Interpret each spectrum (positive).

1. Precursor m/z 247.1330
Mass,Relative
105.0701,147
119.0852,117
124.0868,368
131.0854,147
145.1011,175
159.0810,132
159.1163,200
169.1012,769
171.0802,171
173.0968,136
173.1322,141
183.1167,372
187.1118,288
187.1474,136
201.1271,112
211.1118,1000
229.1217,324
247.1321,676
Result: The ion is C15H19O3+. Eluted at 474 s.
Peaks:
  105.0701 C8H9+
  119.0852 C9H11+
  131.0854 C10H11+
  145.1011 C11H13+
  159.0810 C11H11O+ (loss of C4H8O2)
  169.1012 C13H13+ (loss of C2H6O3)
  171.0802 C12H11O+ (loss of C3H8O2)
  173.0968 C12H13O+ (loss of C3H6O2)
  173.1322 C13H17+ (loss of C2H2O3)
  183.1167 C14H15+ (loss of CH2O2 + H2O)
  187.1118 C13H15O+ (loss of C2H4O2)
  201.1271 C14H17O+ (loss of CH2O2)
  211.1118 C15H15O+ (loss of 2 H2O)
  247.1321 precursor

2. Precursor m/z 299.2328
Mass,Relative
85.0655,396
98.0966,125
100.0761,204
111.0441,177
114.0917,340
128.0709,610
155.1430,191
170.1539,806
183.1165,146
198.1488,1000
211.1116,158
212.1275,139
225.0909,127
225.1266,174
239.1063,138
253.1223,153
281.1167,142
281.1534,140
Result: The ion is C16H31N2O3+. Eluted at 335 s.
Peaks:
  85.0655 C5H9O+
  98.0966 C6H12N+
  100.0761 C5H10NO+
  111.0441 C6H7O2+
  114.0917 C6H12NO+
  128.0709 C6H10NO2+
  155.1430 C10H19O+
  170.1539 C10H20NO+
  198.1488 C11H20NO2+

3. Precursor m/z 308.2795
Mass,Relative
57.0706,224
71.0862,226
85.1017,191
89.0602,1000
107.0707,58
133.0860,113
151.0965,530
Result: Ion C16H38NO4+, likely [M+NH4]+ of C16H34O4; structure open. Likely class: Organooxygen compounds. Eluted at 594 s.
Chance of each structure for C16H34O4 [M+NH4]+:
  2-[2-(2-decoxyethoxy)ethoxy]ethanol, CCCCCCCCCCOCCOCCOCCO: 0.49
  2-[2-[2-(8-methylnonoxy)ethoxy]ethoxy]ethanol, CC(C)CCCCCCCOCCOCCOCCO: 0.14
  2-[2-[2-(3-methylnonoxy)ethoxy]ethoxy]ethanol, CCCCCCC(C)CCOCCOCCOCCO: 0.06
  2-[2-[2-(7-methylnonoxy)ethoxy]ethoxy]ethanol, CCC(C)CCCCCCOCCOCCOCCO: 0.04
  not listed: 0.27
Peaks:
  57.0706 C4H9+
  71.0862 C5H11+
  85.1017 C6H13+
  107.0707 C4H11O3+
  151.0965 C6H15O4+

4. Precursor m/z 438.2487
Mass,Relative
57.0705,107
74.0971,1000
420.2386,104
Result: Tentative composition C23H36NO7+. Eluted at 414 s.
Peaks:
  57.0705 C4H9+
  74.0971 C4H12N+
  420.2386 C23H34NO6+ (loss of H2O)

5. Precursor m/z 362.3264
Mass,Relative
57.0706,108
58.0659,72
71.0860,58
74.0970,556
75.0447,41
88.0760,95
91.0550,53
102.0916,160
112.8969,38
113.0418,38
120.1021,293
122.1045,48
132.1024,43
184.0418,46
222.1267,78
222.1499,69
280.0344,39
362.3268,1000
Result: Ion C20H44NO4+, likely [M]+ of C20H44NO4; structure open. Likely class: Organonitrogen compounds. Eluted at 465 s.
Chance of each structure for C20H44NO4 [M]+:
  CCCCCCCCCCCCOCC(O)C[N+](C)(CCO)CCO: 0.51
  not listed: 0.49
Peaks:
  57.0706 C4H9+
  58.0659 C3H8N+
  71.0860 C5H11+
  74.0970 C4H12N+
  75.0447 C3H7O2+
  88.0760 C4H10NO+
  91.0550 C7H7+
  102.0916 C5H12NO+
  120.1021 C5H14NO2+
  132.1024 C6H14NO2+
  362.3268 precursor

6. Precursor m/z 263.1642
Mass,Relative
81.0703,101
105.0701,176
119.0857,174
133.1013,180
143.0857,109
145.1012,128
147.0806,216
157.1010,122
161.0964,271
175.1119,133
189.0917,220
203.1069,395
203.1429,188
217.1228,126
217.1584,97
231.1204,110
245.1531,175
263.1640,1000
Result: The ion is C16H23O3+. Eluted at 452 s.
Peaks:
  81.0703 C6H9+
  105.0701 C8H9+
  119.0857 C9H11+
  133.1013 C10H13+
  143.0857 C11H11+
  145.1012 C11H13+
  147.0806 C10H11O+
  157.1010 C12H13+
  161.0964 C11H13O+
  175.1119 C12H15O+ (loss of C4H8O2)
  189.0917 C12H13O2+ (loss of C4H10O)
  203.1069 C13H15O2+ (loss of C3H8O)
  203.1429 C14H19O+ (loss of C2H4O2)
  217.1228 C14H17O2+ (loss of C2H6O)
  217.1584 C15H21O+ (loss of CH2O2)
  263.1640 precursor

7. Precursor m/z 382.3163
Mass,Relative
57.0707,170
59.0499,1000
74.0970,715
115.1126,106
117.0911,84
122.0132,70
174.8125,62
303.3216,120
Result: The ion is C19H44NO6+. This ion alone may not settle the call. Eluted at 544 s.
Peaks:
  57.0707 C4H9+
  59.0499 C3H7O+
  115.1126 C7H15O+
  117.0911 C6H13O2+

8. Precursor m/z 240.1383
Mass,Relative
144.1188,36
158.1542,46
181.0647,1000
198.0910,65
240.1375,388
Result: The ion is C16H18NO+. Eluted at 468 s.
Peaks:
  181.0647 C13H9O+ (loss of C3H9N)
  198.0910 C13H12NO+ (loss of C3H6)
  240.1375 precursor

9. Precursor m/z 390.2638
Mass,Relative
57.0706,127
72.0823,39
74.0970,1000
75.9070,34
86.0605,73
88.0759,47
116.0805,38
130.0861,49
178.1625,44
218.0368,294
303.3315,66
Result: The ion is C23H36NO4+. Eluted at 541 s.
Peaks:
  57.0706 C4H9+
  74.0970 C4H12N+
  86.0605 C4H8NO+
  88.0759 C4H10NO+
  130.0861 C6H12NO2+

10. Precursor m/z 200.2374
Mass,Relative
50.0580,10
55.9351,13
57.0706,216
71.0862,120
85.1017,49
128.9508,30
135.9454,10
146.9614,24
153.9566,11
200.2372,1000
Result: The ion is C13H30N+. Likely class: Organonitrogen compounds. Eluted at 445 s.
Peaks:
  57.0706 C4H9+
  71.0862 C5H11+
  85.1017 C6H13+
  200.2372 precursor

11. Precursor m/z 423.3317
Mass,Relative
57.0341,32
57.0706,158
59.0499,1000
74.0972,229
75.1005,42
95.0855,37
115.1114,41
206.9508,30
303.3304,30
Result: The ion is C22H47O7+. Likely class: Organooxygen compounds. Eluted at 572 s.
Chance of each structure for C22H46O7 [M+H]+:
  CCCCOCC(C)OCC(C)OCC(C)OCC(C)OCC(C)OCC(C)O: 0.23
  CCCCOC(C)COC(C)COC(C)COC(C)COC(C)COC(C)CO: 0.06
  CC(C)COC(C)COC(C)COC(C)COC(C)COC(C)COC(C)CO: 0.05
  not listed: 0.66
Peaks:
  57.0706 C4H9+
  59.0499 C3H7O+
  115.1114 C7H15O+

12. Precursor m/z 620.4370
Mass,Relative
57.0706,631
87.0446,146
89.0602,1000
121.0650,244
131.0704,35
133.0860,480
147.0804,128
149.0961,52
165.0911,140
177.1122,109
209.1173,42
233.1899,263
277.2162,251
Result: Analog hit: Nonoxynol-9 | CCCCCCCCCc1ccc(OCCOCCOCCOCCOCCOCCOCCOCCOCCO)cc1 | [M+NH4]+ | delta -14.0157 | -CH2. Ion C32H62NO10+, neutral C32H58O10. Probably one CH2 fewer (demethylated form or lower homolog); the site is not known. Eluted at 598 s.
Peaks:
  57.0706 C4H9+
  87.0446 C4H7O2+
  89.0602 C4H9O2+
  121.0650 C8H9O+
  131.0704 C6H11O3+
  133.0860 C6H13O3+
  147.0804 C10H11O+
  149.0961 C10H13O+
  165.0911 C10H13O2+
  177.1122 C8H17O4+
  209.1173 C12H17O3+
  233.1899 C16H25O+
  277.2162 C18H29O2+

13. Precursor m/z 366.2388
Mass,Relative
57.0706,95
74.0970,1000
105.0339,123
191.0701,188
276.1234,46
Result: Tentative composition C19H32N3O4+. This ion alone may not settle the call. Eluted at 339 s.
Peaks:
  57.0706 C4H9+
  74.0970 C4H12N+
  105.0339 C7H5O+
  191.0701 C11H11O3+

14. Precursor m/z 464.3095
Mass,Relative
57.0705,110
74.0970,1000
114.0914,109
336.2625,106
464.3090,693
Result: Ion C23H43N3NaO5+, likely [M+Na]+ of C23H43N3O5; structure open. This ion alone may not settle the call. Eluted at 348 s.
Peaks:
  57.0705 C4H9+
  74.0970 C4H12N+
  114.0914 C6H12NO+
  336.2625 C17H35N3NaO2+
  464.3090 precursor

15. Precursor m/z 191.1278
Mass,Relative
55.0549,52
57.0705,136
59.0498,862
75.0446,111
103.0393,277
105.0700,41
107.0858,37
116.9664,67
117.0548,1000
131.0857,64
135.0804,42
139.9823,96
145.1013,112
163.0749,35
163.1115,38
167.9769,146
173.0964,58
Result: Ion C9H19O4+, likely [M+H]+ of C9H18O4; structure open. Eluted at 360 s.
Peaks:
  55.0549 C4H7+
  57.0705 C4H9+
  59.0498 C3H7O+
  75.0446 C3H7O2+
  103.0393 C4H7O3+ (loss of C5H12O)
  105.0700 C8H9+ (loss of CH10O4)
  117.0548 C5H9O3+ (loss of C4H10O)

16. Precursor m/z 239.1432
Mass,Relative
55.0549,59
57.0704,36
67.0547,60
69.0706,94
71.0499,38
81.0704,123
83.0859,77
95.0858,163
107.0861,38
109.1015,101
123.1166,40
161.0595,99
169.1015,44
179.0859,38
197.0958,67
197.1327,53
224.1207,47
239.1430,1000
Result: The ion is C17H19O+. Eluted at 577 s.
Peaks:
  55.0549 C4H7+
  57.0704 C4H9+
  67.0547 C5H7+
  69.0706 C5H9+
  71.0499 C4H7O+
  81.0704 C6H9+
  83.0859 C6H11+
  95.0858 C7H11+
  107.0861 C8H11+
  109.1015 C8H13+
  123.1166 C9H15+
  169.1015 C13H13+ (loss of C4H6O)
  179.0859 C14H11+ (loss of C3H8O)
  197.0958 C14H13O+ (loss of C3H6)
  197.1327 C15H17+ (loss of C2H2O)
  224.1207 C16H16O+•
  239.1430 precursor

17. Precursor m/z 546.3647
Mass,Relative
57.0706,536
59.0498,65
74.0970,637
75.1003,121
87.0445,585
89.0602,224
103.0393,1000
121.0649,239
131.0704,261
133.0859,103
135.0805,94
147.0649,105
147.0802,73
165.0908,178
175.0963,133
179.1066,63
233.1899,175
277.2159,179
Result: The ion is C28H52NO9+. Eluted at 602 s.
Peaks:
  57.0706 C4H9+
  59.0498 C3H7O+
  87.0445 C4H7O2+
  89.0602 C4H9O2+
  103.0393 C4H7O3+
  121.0649 C8H9O+
  131.0704 C6H11O3+
  133.0859 C6H13O3+
  135.0805 C9H11O+
  147.0649 C6H11O4+
  147.0802 C10H11O+
  165.0908 C10H13O2+
  175.0963 C8H15O4+
  179.1066 C11H15O2+
  233.1899 C16H25O+

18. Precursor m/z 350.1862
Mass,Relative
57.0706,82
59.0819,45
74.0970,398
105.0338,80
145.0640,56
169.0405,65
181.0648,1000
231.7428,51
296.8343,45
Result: Tentative composition C21H24N3O2+. Eluted at 460 s.
Peaks:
  57.0706 C4H9+
  74.0970 C4H12N+
  105.0338 C7H5O+
  181.0648 C13H9O+

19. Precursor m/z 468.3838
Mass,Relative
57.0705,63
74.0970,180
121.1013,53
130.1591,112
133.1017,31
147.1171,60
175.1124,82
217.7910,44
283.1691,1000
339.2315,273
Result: C31H50NO2+ fits the precursor and fragments; [M+H]+ of C31H49NO2. Structure not assigned. Eluted at 554 s.
Peaks:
  57.0705 C4H9+
  74.0970 C4H12N+
  121.1013 C9H13+
  130.1591 C8H20N+
  147.1171 C11H15+
  175.1124 C12H15O+
  283.1691 C19H23O2+

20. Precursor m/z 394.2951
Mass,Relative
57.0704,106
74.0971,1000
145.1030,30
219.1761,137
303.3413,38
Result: The ion is C23H40NO4+. Eluted at 523 s.
Peaks:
  57.0704 C4H9+
  74.0971 C4H12N+

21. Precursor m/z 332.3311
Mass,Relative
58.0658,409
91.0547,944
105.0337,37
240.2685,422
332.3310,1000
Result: The ion is C23H42N+. Likely class: Benzene and substituted derivatives. Eluted at 568 s.
Peaks:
  58.0658 C3H8N+
  91.0547 C7H7+
  240.2685 C16H34N+ (loss of C7H8)
  332.3310 precursor

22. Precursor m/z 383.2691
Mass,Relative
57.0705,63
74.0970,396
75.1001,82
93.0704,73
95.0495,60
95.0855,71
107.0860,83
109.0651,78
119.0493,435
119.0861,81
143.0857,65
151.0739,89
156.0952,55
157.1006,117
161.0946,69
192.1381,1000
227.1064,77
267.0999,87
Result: The ion is C24H35N2O2+. Eluted at 421 s.
Peaks:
  57.0705 C4H9+
  74.0970 C4H12N+
  93.0704 C7H9+
  95.0495 C6H7O+
  95.0855 C7H11+
  107.0860 C8H11+
  109.0651 C7H9O+
  119.0493 C8H7O+
  119.0861 C9H11+
  143.0857 C11H11+
  192.1381 C12H18NO+
  227.1064 C15H15O2+

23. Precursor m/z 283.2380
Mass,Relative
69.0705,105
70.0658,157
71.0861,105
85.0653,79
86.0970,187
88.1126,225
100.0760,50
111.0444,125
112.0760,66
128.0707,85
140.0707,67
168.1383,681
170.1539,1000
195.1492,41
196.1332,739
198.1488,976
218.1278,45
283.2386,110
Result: The ion is C16H31N2O2+. Eluted at 415 s.
Peaks:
  69.0705 C5H9+
  70.0658 C4H8N+
  71.0861 C5H11+
  85.0653 C5H9O+
  86.0970 C5H12N+
  88.1126 C5H14N+
  100.0760 C5H10NO+
  111.0444 C6H7O2+
  112.0760 C6H10NO+
  128.0707 C6H10NO2+
  140.0707 C7H10NO2+
  168.1383 C10H18NO+
  170.1539 C10H20NO+
  195.1492 C11H19N2O+ (loss of C5H12O)
  196.1332 C11H18NO2+ (loss of C5H13N)
  198.1488 C11H20NO2+ (loss of C5H11N)
  283.2386 precursor

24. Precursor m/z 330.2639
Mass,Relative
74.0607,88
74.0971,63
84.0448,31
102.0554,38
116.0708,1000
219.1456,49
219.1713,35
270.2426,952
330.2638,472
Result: The ion is C18H36NO4+. Likely class: Carboxylic acids and derivatives. Eluted at 451 s.
Chance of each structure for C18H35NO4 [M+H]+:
  3-[2-carboxyethyl(dodecyl)amino]propanoic acid, CCCCCCCCCCCCN(CCC(=O)O)CCC(=O)O: 0.07
  CCCCCCCCCCCCNC(C(=O)O)C(C)OC(C)=O: 0.05
  not listed: 0.88
Peaks:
  74.0607 C3H8NO+
  74.0971 C4H12N+
  116.0708 C5H10NO2+
  270.2426 C16H32NO2+ (loss of C2H4O2)
  330.2638 precursor

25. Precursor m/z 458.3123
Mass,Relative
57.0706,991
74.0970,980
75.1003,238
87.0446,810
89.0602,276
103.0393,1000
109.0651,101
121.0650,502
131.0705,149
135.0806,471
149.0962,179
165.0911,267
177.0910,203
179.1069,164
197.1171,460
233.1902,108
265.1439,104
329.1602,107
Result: The ion is C24H44NO7+. Eluted at 604 s.
Peaks:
  57.0706 C4H9+
  87.0446 C4H7O2+
  103.0393 C4H7O3+
  109.0651 C7H9O+
  121.0650 C8H9O+
  131.0705 C6H11O3+
  135.0806 C9H11O+
  149.0962 C10H13O+
  165.0911 C10H13O2+
  177.0910 C11H13O2+
  179.1069 C11H15O2+
  197.1171 C11H17O3+
  233.1902 C16H25O+
  329.1602 C16H25O7+

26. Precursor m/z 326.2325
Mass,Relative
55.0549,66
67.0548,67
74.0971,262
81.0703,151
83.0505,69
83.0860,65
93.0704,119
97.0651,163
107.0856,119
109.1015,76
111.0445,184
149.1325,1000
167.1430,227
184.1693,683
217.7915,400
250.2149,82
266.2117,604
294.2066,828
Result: The ion is C18H32NO4+. Eluted at 450 s.
Peaks:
  55.0549 C4H7+
  67.0548 C5H7+
  74.0971 C4H12N+
  81.0703 C6H9+
  83.0860 C6H11+
  93.0704 C7H9+
  97.0651 C6H9O+
  107.0856 C8H11+
  109.1015 C8H13+
  111.0445 C6H7O2+
  149.1325 C11H17+
  167.1430 C11H19O+
  184.1693 C11H22NO+
  266.2117 C16H28NO2+ (loss of C2H4O2)
  294.2066 C17H28NO3+ (loss of CH4O)

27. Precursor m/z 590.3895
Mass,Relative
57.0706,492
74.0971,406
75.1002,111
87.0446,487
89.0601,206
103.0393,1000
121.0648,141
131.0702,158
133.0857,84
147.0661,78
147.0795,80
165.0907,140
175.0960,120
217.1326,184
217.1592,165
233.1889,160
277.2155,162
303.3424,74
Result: The ion is C30H56NO10+. Likely class: Benzene and substituted derivatives. Eluted at 602 s.
Peaks:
  57.0706 C4H9+
  87.0446 C4H7O2+
  89.0601 C4H9O2+
  103.0393 C4H7O3+
  121.0648 C8H9O+
  131.0702 C6H11O3+
  133.0857 C6H13O3+
  147.0661 C6H11O4+
  165.0907 C10H13O2+
  175.0960 C8H15O4+
  217.1592 C15H21O+

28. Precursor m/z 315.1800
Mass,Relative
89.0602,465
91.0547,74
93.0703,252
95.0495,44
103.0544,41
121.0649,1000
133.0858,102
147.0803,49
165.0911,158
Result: The ion is C16H27O6+. May be an in-source fragment. Eluted at 603 s.
Peaks:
  89.0602 C4H9O2+
  91.0547 C7H7+
  93.0703 C7H9+
  95.0495 C6H7O+
  103.0544 C8H7+
  121.0649 C8H9O+
  133.0858 C6H13O3+
  147.0803 C10H11O+
  165.0911 C10H13O2+

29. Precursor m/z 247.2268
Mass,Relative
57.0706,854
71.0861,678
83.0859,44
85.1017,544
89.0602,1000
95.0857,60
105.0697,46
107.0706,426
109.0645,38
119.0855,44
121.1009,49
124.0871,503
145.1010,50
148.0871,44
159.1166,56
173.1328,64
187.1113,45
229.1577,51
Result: Ion C14H31O3+, likely [M+H]+ of C14H30O3; structure open. Likely class: Organooxygen compounds. Eluted at 597 s.
Chance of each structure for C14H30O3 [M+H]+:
  2-(2-decoxyethoxy)ethanol, CCCCCCCCCCOCCOCCO: 0.41
  not listed: 0.59
Peaks:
  57.0706 C4H9+
  71.0861 C5H11+
  83.0859 C6H11+
  85.1017 C6H13+
  95.0857 C7H11+
  107.0706 C4H11O3+
  121.1009 C9H13+

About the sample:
Source given for the study: environmental samples
Instrument: Q Exactive
Setting: shipboard incubation experiment
Method: LC-MS/MS positive mode, Q Exactive
Material: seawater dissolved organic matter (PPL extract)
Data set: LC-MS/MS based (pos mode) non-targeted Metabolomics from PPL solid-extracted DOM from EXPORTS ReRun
